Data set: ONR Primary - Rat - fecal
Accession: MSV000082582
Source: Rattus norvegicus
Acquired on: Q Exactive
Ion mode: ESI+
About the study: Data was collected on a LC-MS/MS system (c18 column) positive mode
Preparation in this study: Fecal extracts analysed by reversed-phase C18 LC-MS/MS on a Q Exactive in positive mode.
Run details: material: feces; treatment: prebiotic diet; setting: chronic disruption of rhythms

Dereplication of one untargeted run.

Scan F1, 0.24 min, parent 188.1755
strong (>30%): 72.0811 [C4H10N+] 100.0758 [C5H10NO+ (loss of C4H12N2)] 171.1494 [C9H19N2O+ (loss of NH3)] 188.1759 [C9H22N3O+ precursor]
medium (5-30%): 58.0657 [C3H8N+] 112.1121 [C7H14N+ (loss of C2H8N2O)] 114.0915 [C6H12NO+ (loss of C3H10N2)] 117.1023 [C5H13N2O+ (loss of C4H9N)] 131.1180 [C6H15N2O+ (loss of C3H7N)]
Assignment: Best structure, with high confidence: N8-Acetylspermidine, CC(=O)NCCCCNCCCN (C9H21N3O, [M+H]+). Likely class: Carboximidic acids and derivatives.
Candidates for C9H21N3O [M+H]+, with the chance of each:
  N8-Acetylspermidine, CC(=O)NCCCCNCCCN (0.94)
  not listed (0.06)

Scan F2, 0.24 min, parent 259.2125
strong (>30%): 72.0812 [C4H10N+] 129.1024 [C6H13N2O+] 171.1131 [C8H15N2O2+ (loss of C4H12N2)] 242.1867 [C12H24N3O2+ (loss of NH3)] 259.2131 [C12H27N4O2+ precursor]
medium (5-30%): 70.0655 [C4H8N+] 75.0920 84.0810 [C5H10N+] 86.0603 [C4H8NO+] 100.0758 [C5H10NO+] 112.1123 [C7H14N+] 114.0551 153.1026 188.1397 [C8H18N3O2+ (loss of C4H9N)]
Assignment: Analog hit: N1-Acetylspermidine | CC(=O)NCCCNCCCCN | [M+H]+ | delta +71.0371 | +C3H5NO. 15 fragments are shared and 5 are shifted. Ion C12H27N4O2+, neutral C12H26N4O2. The formula is firmer than the structure.

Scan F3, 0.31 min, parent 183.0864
strong (>30%): 69.0339 [C4H5O+] 83.0494 [C5H7O+]
medium (5-30%): 55.0548 [C4H7+] 57.0341 [C3H5O+] 61.0290 [C2H5O2+] 81.0338 [C5H5O+] 85.0286 [C4H5O2+ (loss of C2H10O4)] 87.0443 [C4H7O2+ (loss of C2H8O4)] 99.0442 [C5H7O2+ (loss of CH8O4)] 103.0391 [C4H7O3+ (loss of C2H8O3)] 111.0443 [C6H7O2+ (loss of H8O4)] 129.0548 [C6H9O3+ (loss of 3 H2O)] 136.0760 147.0654 [C6H11O4+ (loss of 2 H2O)]
Assignment: [M+H]+ of C6H14O6. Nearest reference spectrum Mannitol, OCC(O)C(O)C(O)C(O)CO; the fit is partial, so an isomer is as likely. Compound class: Organic oxygen compounds > Organooxygen compounds.

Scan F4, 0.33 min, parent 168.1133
strong (>30%): 95.0605 [C5H7N2+ (loss of C3H7NO)] 112.0870 [C5H10N3+ (loss of C3H4O)] 168.1131 [C8H14N3O+ precursor]
medium (5-30%): 123.0918 150.1028 [C8H12N3+ (loss of H2O)]
Assignment: [M+H]+ of C8H13N3O; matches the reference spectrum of CCC(=O)NCCc1c[nH]cn1.

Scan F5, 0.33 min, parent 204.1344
strong (>30%): 158.1291 [C7H16N3O+ (loss of CH2O2)] 204.1349 [C8H18N3O3+ precursor]
medium (5-30%): 57.0453 [C2H5N2+] 70.0655 [C4H8N+] 71.0496 [C4H7O+] 71.0608 [C3H7N2+] 84.0811 [C5H10N+] 100.0759 [C5H10NO+] 116.0708 [C5H10NO2+ (loss of C3H8N2O)] 126.0916 [C7H12NO+ (loss of CH6N2O2)] 130.0865 [C6H12NO2+ (loss of C2H6N2O)] 134.0814 [C5H12NO3+ (loss of C3H6N2)] 172.1083 [C7H14N3O2+ (loss of CH4O)] 184.0582
Assignment: C8H18N3O3+; most likely C8H17N3O3 as [M+H]+. No structure assigned.

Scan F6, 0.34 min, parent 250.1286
strong (>30%): 232.1183 [C10H18NO5+ (loss of H2O)]
medium (5-30%): 84.0809 [C5H10N+] 97.0284 [C5H5O2+] 100.0759 [C5H10NO+] 101.0599 112.0756 [C6H10NO+] 130.0862 [C6H12NO2+] 142.0861 [C7H12NO2+] 150.0913 [C9H12NO+] 178.0860 [C10H12NO2+ (loss of H8O4)] 196.0971 [C10H14NO3+ (loss of 3 H2O)] 214.1077 [C10H16NO4+ (loss of 2 H2O)] 233.1216 250.1293 [C10H20NO6+ precursor]
Assignment: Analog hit: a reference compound | CC(CO)NC(C=O)C(O)C(O)C(O)CO | [M+H]+ | delta +12.0000 | +C. 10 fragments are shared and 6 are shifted. Formula C10H19NO6, [M+H]+. Treat the relationship as a lead only.

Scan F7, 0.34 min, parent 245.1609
strong (>30%): 100.0758 [C5H10NO+] 114.0915 [C6H12NO+] 115.0869 [C5H11N2O+] 158.0815 [C7H12NO3+ (loss of C3H9N3)] 245.1612 [C10H21N4O3+ precursor]
medium (5-30%): 70.0655 [C4H8N+] 71.0608 [C3H7N2+] 72.0811 [C4H10N+] 116.0707 [C5H10NO2+] 157.0974 [C7H13N2O2+ (loss of C3H8N2O)] 172.1085 [C7H14N3O2+ (loss of C3H7NO)] 175.1079 [C7H15N2O3+ (loss of C3H6N2)] 203.1507 [C8H19N4O2+ (loss of C2H2O)] 214.1188 [C9H16N3O3+ (loss of CH5N)]
Assignment: C10H21N4O3+; most likely C10H20N4O3 as [M+H]+. No structure assigned. Likely class: Carboxylic acids and derivatives.
Candidates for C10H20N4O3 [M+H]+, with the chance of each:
  CN=C(NC)NCCCC(NC(C)=O)C(=O)O (in silico) (0.21)
  not listed (0.79)

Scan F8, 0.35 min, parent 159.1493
strong (>30%): 72.0811 [C4H10N+ (loss of C4H9NO)] 142.1228 [C8H16NO+ (loss of NH3)]
medium (5-30%): 71.0495 [C4H7O+ (loss of C4H12N2)] 86.0966 [C5H12N+ (loss of C3H7NO)] 100.0758 [C5H10NO+ (loss of C3H9N)] 101.0598 143.1263 159.1494 [C8H19N2O+ precursor]
weak (<5%): 60.0813 [C3H10N+ (loss of C5H9NO)]
Assignment: C8H19N2O+; most likely C8H18N2O as [M+H]+. No structure assigned. Likely class: Carboximidic acids and derivatives.
Candidates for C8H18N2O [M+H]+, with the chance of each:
  CCC=C(O)NCCCCN (in silico) (0.12)
  not listed (0.88)

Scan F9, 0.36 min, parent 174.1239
strong (>30%): 174.1241 [C7H16N3O2+ precursor]
medium (5-30%): 57.0453 [C2H5N2+] 71.0608 [C3H7N2+] 87.0443 [C4H7O2+ (loss of C3H9N3)] 104.0708 [C4H10NO2+ (loss of C3H6N2)] 128.0708 [C6H10NO2+ (loss of CH6N2)] 143.0817 [C6H11N2O2+ (loss of CH5N)]
weak (<5%): 60.0562 70.0655 [C4H8N+] 86.0603 [C4H8NO+ (loss of C3H8N2O)] 88.0872 [C3H10N3+ (loss of C4H6O2)] 114.0916 [C6H12NO+ (loss of CH4N2O)] 125.0711 [C6H9N2O+ (loss of CH7NO)] 156.1023
Assignment: C7H16N3O2+; most likely C7H15N3O2 as [M+H]+. No structure assigned.
Candidates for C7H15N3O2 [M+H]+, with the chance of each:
  CN=C(NC)NCCCC(=O)O (in silico) (0.21)
  not listed (0.79)

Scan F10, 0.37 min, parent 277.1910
strong (>30%): 206.1180 [C12H16NO2+ (loss of C4H9N)] 277.1913 [C16H25N2O2+ precursor]
medium (5-30%): 84.0811 [C5H10N+] 107.0494 [C7H7O+] 207.1217
weak (<5%): 72.0812 [C4H10N+] 149.0602 [C9H9O2+]
Assignment: Ion formula C16H25N2O2+; adduct and structure open.

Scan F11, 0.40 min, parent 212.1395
strong (>30%): 195.1131 [C10H15N2O2+ (loss of NH3)]
medium (5-30%): 125.0711 [C6H9N2O+ (loss of C4H9NO)] 167.1184 [C9H15N2O+ (loss of CH3NO)] 192.0471 196.1166 201.0522 212.1398 [C10H18N3O2+ precursor]
weak (<5%): 70.0656 [C4H8N+] 109.0763 [C6H9N2+]
Assignment: Ion formula C10H18N3O2+; adduct and structure open.

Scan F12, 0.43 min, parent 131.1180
strong (>30%): 72.0812 [C4H10N+ (loss of C2H5NO)] 114.0915 [C6H12NO+ (loss of NH3)]
medium (5-30%): 72.0448 [C3H6NO+ (loss of C3H9N)] 72.9375 84.0810 [C5H10N+ (loss of CH5NO)] 86.0966 [C5H12N+ (loss of CH3NO)] 90.9478 113.9639 131.1180 [C6H15N2O+ precursor]
weak (<5%): 85.0842 115.0948
Assignment: Ion formula C6H15N2O+; adduct and structure open. Likely class: Carboximidic acids and derivatives. Possibly formed in the source.

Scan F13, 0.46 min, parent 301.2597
strong (>30%): 72.0812 [C4H10N+] 128.1073 [C7H14NO+] 171.1131 [C8H15N2O2+] 213.1595 [C11H21N2O2+ (loss of C4H12N2)] 284.2338 [C15H30N3O2+ (loss of NH3)] 301.2599 [C15H33N4O2+ precursor]
medium (5-30%): 70.0656 [C4H8N+] 75.0920 [C3H11N2+] 84.0810 [C5H10N+] 86.0602 [C4H8NO+] 86.0966 [C5H12N+] 100.0760 [C5H10NO+] 112.1123 [C7H14N+] 114.0912 [C6H12NO+]
Assignment: C15H33N4O2+; most likely C15H32N4O2 as [M+H]+. No structure assigned.

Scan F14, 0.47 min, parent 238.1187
strong (>30%): 195.1130 [C10H15N2O2+ (loss of HNCO)]
medium (5-30%): 70.0655 [C4H8N+] 98.0602 [C5H8NO+] 125.0711 [C6H9N2O+] 167.1181 [C9H15N2O+ (loss of C2HNO2)] 196.1165 238.1189 [C11H16N3O3+ precursor]
Assignment: Ion formula C11H16N3O3+; adduct and structure open.

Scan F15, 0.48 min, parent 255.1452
strong (>30%): 195.1131 [C10H15N2O2+ (loss of CH4N2O)] 238.1192 [C11H16N3O3+ (loss of NH3)]
medium (5-30%): 69.0340 [C4H5O+] 70.0656 [C4H8N+] 123.0919 [C7H11N2+] 155.0819 [C7H11N2O2+] 167.1181 [C9H15N2O+ (loss of C2H4N2O2)] 196.1164 209.1283 239.1225
Assignment: C11H19N4O3+; most likely C11H18N4O3 as [M+H]+. No structure assigned.
Candidates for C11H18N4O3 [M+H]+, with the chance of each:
  NC(=O)NCCCC1NC(=O)C2CCCN2C1=O (in silico) (0.20)
  not listed (0.80)

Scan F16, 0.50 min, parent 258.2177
strong (>30%): 100.0758 [C5H10NO+] 128.1071 [C7H14NO+] 258.2179 [C13H28N3O2+ precursor]
medium (5-30%): 114.0915 [C6H12NO+] 142.1229 [C8H16NO+] 241.1914 [C13H25N2O2+ (loss of NH3)]
Assignment: C13H28N3O2+; most likely C13H27N3O2 as [M+H]+. No structure assigned.
Candidates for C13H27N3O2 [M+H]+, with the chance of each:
  CCCC(=O)NCCCCNCCCNC(C)=O (in silico) (0.12)
  CCCC(=O)NCCCNCCCCNC(C)=O (in silico) (0.07)
  not listed (0.81)

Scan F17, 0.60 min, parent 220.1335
strong (>30%): 90.0551 [C3H8NO2+] 107.0493 [C7H7O+] 202.1084 220.1351 [C13H18NO2+ precursor]
medium (5-30%): 60.0451 [C2H6NO+] 72.0450 [C3H6NO+] 72.0814 [C4H10N+] 86.0970 [C5H12N+] 98.0245 [C4H4NO2+] 116.0346 124.0762 [C7H10NO+ (loss of C6H8O)] 132.1026 [C6H14NO2+ (loss of C7H4)] 149.0599 [C9H9O2+ (loss of C4H9N)] 184.0968
Assignment: Ion formula C13H18NO2+; adduct and structure open. This ion alone may not settle the call.

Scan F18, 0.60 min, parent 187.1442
strong (>30%): 114.0915 [C6H12NO+ (loss of C3H7NO)] 128.1072 [C7H14NO+ (loss of C2H5NO)] 131.1181 [C6H15N2O+ (loss of C3H4O)]
medium (5-30%): 72.0811 [C4H10N+] 88.0218 113.1074 [C6H13N2+ (loss of C3H6O2)] 145.1337 [C7H17N2O+ (loss of C2H2O)] 187.1441 [C9H19N2O2+ precursor]
Assignment: C9H19N2O2+; most likely C9H18N2O2 as [M+H]+. No structure assigned. Likely class: Carboxylic acids and derivatives.
Candidates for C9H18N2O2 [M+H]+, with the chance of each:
  N-(4-acetamidobutyl)propanamide, CCC(=O)NCCCCNC(C)=O (in silico) (0.23)
  not listed (0.77)

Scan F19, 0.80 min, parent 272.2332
strong (>30%): 114.0915 [C6H12NO+] 128.1072 [C7H14NO+] 272.2335 [C14H30N3O2+ precursor]
medium (5-30%): 100.0761 [C5H10NO+] 142.1229 [C8H16NO+]
weak (<5%): 84.9598 174.9006 192.9111 248.9003 255.2069 [C14H27N2O2+ (loss of NH3)]
Assignment: Ion formula C14H30N3O2+; adduct and structure open.

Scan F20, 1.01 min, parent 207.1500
strong (>30%): 72.0812 [C4H10N+] 149.1076 [C9H13N2+ (loss of C3H6O)] 190.1229 [C12H16NO+ (loss of NH3)]
medium (5-30%): 84.9602 91.0547 [C7H7+] 116.0537 120.0815 [C8H10N+ (loss of C4H9NO)] 143.9969 148.0754 [C9H10NO+ (loss of C3H9N)] 149.0605 191.1279 207.1506 [C12H19N2O+ precursor]
weak (<5%): 161.1075 [C10H13N2+ (loss of C2H6O)]
Assignment: C12H19N2O+; most likely C12H18N2O as [M+H]+. No structure assigned. Likely class: Benzene and substituted derivatives.
Candidates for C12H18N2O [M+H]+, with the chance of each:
  N-(4-aminobutyl)-2-phenylacetamide, NCCCCNC(=O)Cc1ccccc1 (in silico) (0.22)
  not listed (0.78)
